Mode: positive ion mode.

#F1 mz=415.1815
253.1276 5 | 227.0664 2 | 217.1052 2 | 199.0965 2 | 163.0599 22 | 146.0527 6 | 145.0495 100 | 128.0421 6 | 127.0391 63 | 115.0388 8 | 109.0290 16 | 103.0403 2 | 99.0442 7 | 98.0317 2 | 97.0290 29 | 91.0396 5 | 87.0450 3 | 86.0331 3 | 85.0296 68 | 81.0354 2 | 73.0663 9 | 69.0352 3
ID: C16H31O12+; most likely C16H30O12 as [M+H]+. No structure assigned. RT = 24 s.
Annotated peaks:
- 91.0396: C3H7O3+
- 97.0290: C5H5O2+
- 99.0442: C5H7O2+
- 109.0290: C6H5O2+
- 115.0388: C5H7O3+
- 127.0391: C6H7O3+
- 145.0495: C6H9O4+
- 163.0599: C6H11O5+
- 253.1276: C10H21O7+

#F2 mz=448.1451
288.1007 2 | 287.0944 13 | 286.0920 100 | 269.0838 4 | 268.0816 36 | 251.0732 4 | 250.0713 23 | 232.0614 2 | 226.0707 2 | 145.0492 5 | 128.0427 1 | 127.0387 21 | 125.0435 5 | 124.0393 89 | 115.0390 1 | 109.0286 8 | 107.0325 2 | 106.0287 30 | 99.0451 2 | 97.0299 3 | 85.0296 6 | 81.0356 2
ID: C18H26NO12+; most likely C18H25NO12 as [M+H]+. No structure assigned. RT = 31 s.
Candidates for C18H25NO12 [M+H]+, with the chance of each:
- O=C(OCC1OC(OC2(CO)OC(CO)C(O)C2O)C(O)C(O)C1O)c1cccnc1 (in silico): 16%
- O=C(OCC1OC(OC2OC(CO)C(O)C(O)C2O)C(O)C(O)C1O)c1cccnc1 (in silico): 5%
- something else: 79%
Annotated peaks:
- 106.0287: C6H4NO+
- 109.0286: C6H5O2+
- 124.0393: C6H6NO2+
- 127.0387: C6H7O3+
- 145.0492: C6H9O4+
- 250.0713: C12H12NO5+
- 268.0816: C12H14NO6+
- 286.0920: C12H16NO7+

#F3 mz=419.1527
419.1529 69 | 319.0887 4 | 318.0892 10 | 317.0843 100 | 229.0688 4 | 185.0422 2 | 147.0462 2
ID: C16H28NaO11+; most likely C16H28O11 as [M+Na]+. No structure assigned. RT = 159 s.
Candidates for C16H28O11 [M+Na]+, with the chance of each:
- CCC(C)C(=O)OC1OC(COC2OCC(O)C(O)C2O)C(O)C(O)C1O: 14%
- 1-(3-Methylbutanoyl)-6-apiosylglucose, CC(C)CC(=O)OC1OC(COC2OCC(O)(CO)C2O)C(O)C(O)C1O: 6%
- something else: 80%
Annotated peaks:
- 317.0843: C11H18NaO9+
- 419.1529: C16H28NaO11+ (precursor)

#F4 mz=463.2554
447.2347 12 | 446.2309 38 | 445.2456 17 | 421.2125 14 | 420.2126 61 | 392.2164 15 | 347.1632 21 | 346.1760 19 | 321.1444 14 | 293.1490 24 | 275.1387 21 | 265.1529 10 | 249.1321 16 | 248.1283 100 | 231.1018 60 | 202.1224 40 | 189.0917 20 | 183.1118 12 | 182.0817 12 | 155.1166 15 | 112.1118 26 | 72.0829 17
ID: C23H35N4O6+; most likely C23H34N4O6 as [M+H]+. No structure assigned. RT = 221 s.
Annotated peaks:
- 112.1118: C7H14N+
- 182.0817: C9H12NO3+
- 189.0917: C12H13O2+
- 202.1224: C13H16NO+
- 231.1018: C14H15O3+
- 248.1283: C14H18NO3+
- 275.1387: C15H19N2O3+
- 293.1490: C15H21N2O4+
- 321.1444: C16H21N2O5+
- 346.1760: C18H24N3O4+
- 347.1632: C21H21N3O2+•
- 420.2126: C21H30N3O6+
- 445.2456: C23H33N4O5+
- 446.2309: C23H32N3O6+

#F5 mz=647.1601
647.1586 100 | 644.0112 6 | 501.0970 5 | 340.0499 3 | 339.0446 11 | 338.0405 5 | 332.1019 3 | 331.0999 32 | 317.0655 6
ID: [M+Na]+ of C28H32O16: isorhamnetin-3-O-rutinoside, COc1cc(-c2oc3cc(O)cc(O)c3c(=O)c2OC2OC(COC3OC(C)C(O)C(O)C3O)C(O)C(O)C2O)ccc1O, or an isomer much like it. RT = 238 s.
Candidates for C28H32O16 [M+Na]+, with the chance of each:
- Tamarixetin 3-robinobioside, COc1ccc(-c2oc3cc(O)cc(O)c3c(=O)c2OC2OC(COC3OC(C)C(O)C(O)C3O)C(O)C(O)C2O)cc1O: 9%
- isorhamnetin-3-O-rutinoside, COc1cc(-c2oc3cc(O)cc(O)c3c(=O)c2OC2OC(COC3OC(C)C(O)C(O)C3O)C(O)C(O)C2O)ccc1O: 9%
- Isorhamnetin 3-O-neohesperidoside, COc1cc(-c2oc3cc(O)cc(O)c3c(=O)c2OC2OC(CO)C(O)C(O)C2OC2OC(C)C(O)C(O)C2O)ccc1O: 8%
- COc1cc(-c2oc3cc(O)cc(O)c3c(=O)c2OC2OC(CO)C(OC3OC(C)C(O)C(O)C3O)C(O)C2O)ccc1O: 4%
- 7-O-Methylrutin, COc1cc(O)c2c(=O)c(OC3OC(COC4OC(C)C(O)C(O)C4O)C(O)C(O)C3O)c(-c3ccc(O)c(O)c3)oc2c1: 3%
- something else: 67%
Annotated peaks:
- 317.0655: C16H13O7+
- 331.0999: C12H20NaO9+
- 338.0405: C16H11NaO7+•
- 647.1586: C28H32NaO16+ (precursor)

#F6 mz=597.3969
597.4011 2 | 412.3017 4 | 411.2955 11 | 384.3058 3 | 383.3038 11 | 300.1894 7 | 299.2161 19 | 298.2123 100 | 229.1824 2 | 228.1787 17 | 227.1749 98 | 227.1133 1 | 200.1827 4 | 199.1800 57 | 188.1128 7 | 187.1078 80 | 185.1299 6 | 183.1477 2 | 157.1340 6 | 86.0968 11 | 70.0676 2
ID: C29H53N6O7+; most likely C29H52N6O7 as [M+H]+. No structure assigned. Class: Polypeptides. RT = 241 s.
Annotated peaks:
- 86.0968: C5H12N+
- 157.1340: C8H17N2O+
- 187.1078: C8H15N2O3+
- 199.1800: C11H23N2O+
- 227.1749: C12H23N2O2+
- 298.2123: C15H28N3O3+
- 300.1894: C9H26N5O6+
- 411.2955: C21H39N4O4+
- 597.4011: C29H53N6O7+ (precursor)

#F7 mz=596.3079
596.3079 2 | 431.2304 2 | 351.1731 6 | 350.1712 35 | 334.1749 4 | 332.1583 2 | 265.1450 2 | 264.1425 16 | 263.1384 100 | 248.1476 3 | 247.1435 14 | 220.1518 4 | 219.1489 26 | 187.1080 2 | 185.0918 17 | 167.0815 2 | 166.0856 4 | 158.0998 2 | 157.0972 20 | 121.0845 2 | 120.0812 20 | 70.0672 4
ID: C31H42N5O7+; most likely C31H41N5O7 as [M+H]+. No structure assigned. RT = 250 s.
Candidates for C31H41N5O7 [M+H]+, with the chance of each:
- CC(C)C(NC(=O)C(N)Cc1ccccc1)C(=O)NC(CO)C(=O)N1CCCC1C(=O)NC(Cc1ccccc1)C(=O)O (in silico): 21%
- something else: 79%
Annotated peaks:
- 120.0812: C8H10N+
- 157.0972: C7H13N2O2+
- 185.0918: C8H13N2O3+
- 219.1489: C13H19N2O+
- 247.1435: C14H19N2O2+
- 263.1384: C14H19N2O3+
- 350.1712: C17H24N3O5+
- 596.3079: C31H42N5O7+ (precursor)

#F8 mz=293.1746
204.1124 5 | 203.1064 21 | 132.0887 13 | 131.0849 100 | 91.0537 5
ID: Ion formula C17H25O4+; adduct and structure open. RT = 383 s.
Annotated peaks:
- 91.0537: C7H7+
- 131.0849: C10H11+
- 203.1064: C13H15O2+

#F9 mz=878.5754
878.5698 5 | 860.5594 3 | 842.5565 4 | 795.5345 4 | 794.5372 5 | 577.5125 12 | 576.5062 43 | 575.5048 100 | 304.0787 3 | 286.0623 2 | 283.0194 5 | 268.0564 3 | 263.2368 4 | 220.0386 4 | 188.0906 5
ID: Ion formula C45H85NO13P+; adduct and structure open. RT = 470 s.
Annotated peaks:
- 263.2368: C18H31O+
- 575.5048: C37H67O4+
- 794.5372: C44H77NO9P+
- 878.5698: C45H85NO13P+ (precursor)

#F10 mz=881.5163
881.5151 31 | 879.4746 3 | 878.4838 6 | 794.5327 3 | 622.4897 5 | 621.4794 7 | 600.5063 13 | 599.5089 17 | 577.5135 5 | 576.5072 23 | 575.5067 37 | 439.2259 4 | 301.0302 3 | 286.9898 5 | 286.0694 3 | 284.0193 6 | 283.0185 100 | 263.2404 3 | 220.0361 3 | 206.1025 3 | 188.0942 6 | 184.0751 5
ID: Lipid PI 36:4 (C45H79O13P, [M+Na]+); chains and positions are not fixed. RT = 501 s.
Annotated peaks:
- 283.0185: C6H13NaO9P+
- 575.5067: C37H67O4+
- 881.5151: C45H79NaO13P+ (precursor)

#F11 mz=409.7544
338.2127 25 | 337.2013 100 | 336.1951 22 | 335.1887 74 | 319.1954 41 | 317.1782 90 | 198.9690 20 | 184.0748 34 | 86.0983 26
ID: Unknown. RT = 510 s

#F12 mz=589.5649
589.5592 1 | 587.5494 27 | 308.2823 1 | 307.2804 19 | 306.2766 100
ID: Ion formula C36H74N2NaO2+; adduct and structure open. RT = 541 s.
Annotated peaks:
- 306.2766: C18H37NNaO+
- 589.5592: C36H74N2NaO2+ (precursor)

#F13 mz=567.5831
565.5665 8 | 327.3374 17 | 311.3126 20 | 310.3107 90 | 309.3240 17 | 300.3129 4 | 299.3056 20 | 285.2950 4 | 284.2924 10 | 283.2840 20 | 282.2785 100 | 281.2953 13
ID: Ion formula C36H75N2O2+; adduct and structure open. Another ion of the same compound would help confirm this. RT = 543 s.
Annotated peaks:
- 281.2953: C18H37N2+
- 282.2785: C18H36NO+
- 299.3056: C18H39N2O+
- 310.3107: C20H40NO+
- 327.3374: C20H43N2O+

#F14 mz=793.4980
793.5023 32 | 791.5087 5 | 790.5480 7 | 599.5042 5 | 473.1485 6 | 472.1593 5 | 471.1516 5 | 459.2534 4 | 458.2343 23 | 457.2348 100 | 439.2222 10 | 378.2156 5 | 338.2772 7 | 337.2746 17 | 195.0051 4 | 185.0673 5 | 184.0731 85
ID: No confident match or formula. RT = 549 s

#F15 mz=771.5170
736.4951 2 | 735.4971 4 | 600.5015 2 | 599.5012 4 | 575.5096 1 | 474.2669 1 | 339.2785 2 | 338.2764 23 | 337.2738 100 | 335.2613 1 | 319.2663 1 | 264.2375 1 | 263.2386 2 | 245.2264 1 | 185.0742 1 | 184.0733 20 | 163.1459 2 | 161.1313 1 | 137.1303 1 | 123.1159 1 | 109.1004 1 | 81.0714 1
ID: Tentative composition C42H76O10P+. RT = 560 s.
Annotated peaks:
- 184.0733: C9H12O4+•
- 337.2738: C21H37O3+
- 735.4971: C42H72O8P+

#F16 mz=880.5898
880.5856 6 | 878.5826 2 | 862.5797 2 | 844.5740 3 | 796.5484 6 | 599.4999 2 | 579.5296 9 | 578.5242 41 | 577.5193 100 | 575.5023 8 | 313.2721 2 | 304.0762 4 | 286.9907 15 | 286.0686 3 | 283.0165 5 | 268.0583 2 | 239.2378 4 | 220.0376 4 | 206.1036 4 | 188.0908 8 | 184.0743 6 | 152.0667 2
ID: Ion formula C45H87NO13P+; adduct and structure open. RT = 561 s.
Annotated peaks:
- 184.0743: C5H15NO4P+
- 220.0376: C7H11NO5P+
- 239.2378: C16H31O+
- 283.0165: C15H8O4P+
- 575.5023: C37H67O4+
- 577.5193: C37H69O4+
- 796.5484: C44H79NO9P+
- 880.5856: C45H87NO13P+ (precursor)

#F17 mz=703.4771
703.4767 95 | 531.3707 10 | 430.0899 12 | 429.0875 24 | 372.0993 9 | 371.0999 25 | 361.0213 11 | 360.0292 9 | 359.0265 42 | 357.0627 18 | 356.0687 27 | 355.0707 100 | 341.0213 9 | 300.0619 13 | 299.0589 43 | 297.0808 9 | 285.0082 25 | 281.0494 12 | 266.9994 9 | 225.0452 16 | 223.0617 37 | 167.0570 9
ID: Unknown. RT = 599 s

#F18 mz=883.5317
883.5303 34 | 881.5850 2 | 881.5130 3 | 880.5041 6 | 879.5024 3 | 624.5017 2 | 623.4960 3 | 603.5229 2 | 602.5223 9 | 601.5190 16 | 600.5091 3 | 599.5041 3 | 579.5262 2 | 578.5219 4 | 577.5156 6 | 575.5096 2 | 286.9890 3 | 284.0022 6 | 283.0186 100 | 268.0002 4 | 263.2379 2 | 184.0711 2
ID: C45H81NaO13P+; most likely C45H81O13P as [M+Na]+. No structure assigned. Class: Glycerophospholipids. RT = 615 s.
Annotated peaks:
- 283.0186: C6H13NaO9P+
- 577.5156: C35H70NaO4+
- 883.5303: C45H81NaO13P+ (precursor)

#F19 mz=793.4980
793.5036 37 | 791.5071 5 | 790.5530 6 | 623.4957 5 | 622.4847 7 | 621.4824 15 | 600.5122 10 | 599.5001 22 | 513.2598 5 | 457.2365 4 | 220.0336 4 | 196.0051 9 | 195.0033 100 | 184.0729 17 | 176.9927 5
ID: C42H75NaO10P+; most likely C42H75O10P as [M+Na]+. No structure assigned. RT = 626 s.
Annotated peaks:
- 176.9927: C3H7NaO5P+
- 184.0729: C9H12O4+•
- 195.0033: C3H9NaO6P+
- 457.2365: C23H38O7P+
- 599.5001: C37H68NaO4+
- 793.5036: C42H75NaO10P+ (precursor)

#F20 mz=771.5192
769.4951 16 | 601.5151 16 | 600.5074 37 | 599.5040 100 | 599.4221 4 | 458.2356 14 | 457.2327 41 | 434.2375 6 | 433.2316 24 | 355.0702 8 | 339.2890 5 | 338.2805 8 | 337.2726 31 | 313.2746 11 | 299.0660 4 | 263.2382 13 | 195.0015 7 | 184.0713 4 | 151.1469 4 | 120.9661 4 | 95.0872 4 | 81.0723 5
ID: C42H76O10P+; most likely C42H75O10P as [M+H]+. No structure assigned. Class: Glycerophospholipids. RT = 629 s.
Annotated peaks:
- 263.2382: C18H31O+
- 313.2746: C19H37O3+
- 337.2726: C21H37O3+
- 339.2890: C21H39O3+
- 599.5040: C39H67O4+

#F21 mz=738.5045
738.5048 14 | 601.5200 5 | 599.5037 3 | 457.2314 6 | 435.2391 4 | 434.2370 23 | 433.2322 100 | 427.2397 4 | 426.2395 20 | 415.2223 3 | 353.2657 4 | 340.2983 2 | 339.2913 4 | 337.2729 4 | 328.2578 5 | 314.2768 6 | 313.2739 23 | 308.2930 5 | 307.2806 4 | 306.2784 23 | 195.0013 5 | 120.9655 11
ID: [M+Na]+ of C39H74NO8P: LNAPE 16:0/N-18:2, CCCCCC=CCC=CCCCCCCCC(=O)NCCOP(=O)(O)OCC(O)COC(=O)CCCCCCCCCCCCCCC, or an isomer much like it. RT = 659 s.
Candidates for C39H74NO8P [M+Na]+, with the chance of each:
- LNAPE 16:0/N-18:2, CCCCCC=CCC=CCCCCCCCC(=O)NCCOP(=O)(O)OCC(O)COC(=O)CCCCCCCCCCCCCCC: 38%
- something else: 62%
Annotated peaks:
- 308.2930: C18H39NNaO+
- 313.2739: C19H37O3+
- 339.2913: C21H39O3+
- 433.2322: C19H39NaO7P+
- 457.2314: C21H39NaO7P+
- 738.5048: C39H74NNaO8P+ (precursor)

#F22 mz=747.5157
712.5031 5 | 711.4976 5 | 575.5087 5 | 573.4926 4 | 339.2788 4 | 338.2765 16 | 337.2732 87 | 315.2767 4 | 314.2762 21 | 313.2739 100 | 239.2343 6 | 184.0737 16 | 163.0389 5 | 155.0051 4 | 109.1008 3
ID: C40H76O10P+; most likely C40H75O10P as [M+H]+. No structure assigned. RT = 667 s.
Annotated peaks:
- 163.0389: C9H7O3+
- 184.0737: C9H12O4+•
- 313.2739: C19H37O3+
- 337.2732: C21H37O3+
- 711.4976: C40H72O8P+

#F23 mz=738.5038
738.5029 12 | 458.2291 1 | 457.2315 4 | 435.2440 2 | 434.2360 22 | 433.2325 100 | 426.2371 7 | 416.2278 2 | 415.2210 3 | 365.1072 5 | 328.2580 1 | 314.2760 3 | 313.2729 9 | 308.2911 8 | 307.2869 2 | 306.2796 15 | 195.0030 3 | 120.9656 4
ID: [M+Na]+ of C39H74NO8P: LNAPE 16:0/N-18:2, CCCCCC=CCC=CCCCCCCCC(=O)NCCOP(=O)(O)OCC(O)COC(=O)CCCCCCCCCCCCCCC, or an isomer much like it. Class: Glycerophospholipids. RT = 785 s.
Candidates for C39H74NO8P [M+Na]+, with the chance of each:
- LNAPE 16:0/N-18:2, CCCCCC=CCC=CCCCCCCCC(=O)NCCOP(=O)(O)OCC(O)COC(=O)CCCCCCCCCCCCCCC: 39%
- something else: 61%
Annotated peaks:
- 306.2796: C20H36NO+
- 313.2729: C19H37O3+
- 426.2371: C20H38NNaO5P+
- 433.2325: C19H39NaO7P+
- 457.2315: C21H39NaO7P+
- 738.5029: C39H74NNaO8P+ (precursor)

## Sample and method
Source given for the study: food metagenome
Instrument: maXis
Setting: solid material, frozen
Material: Milk_almond_flavored
Method: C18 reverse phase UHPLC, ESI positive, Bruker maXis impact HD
Food category: food_source_plant
Extract: ethanol-water (19:1)
Title: GFOP - Food - Beverage - Data set 1
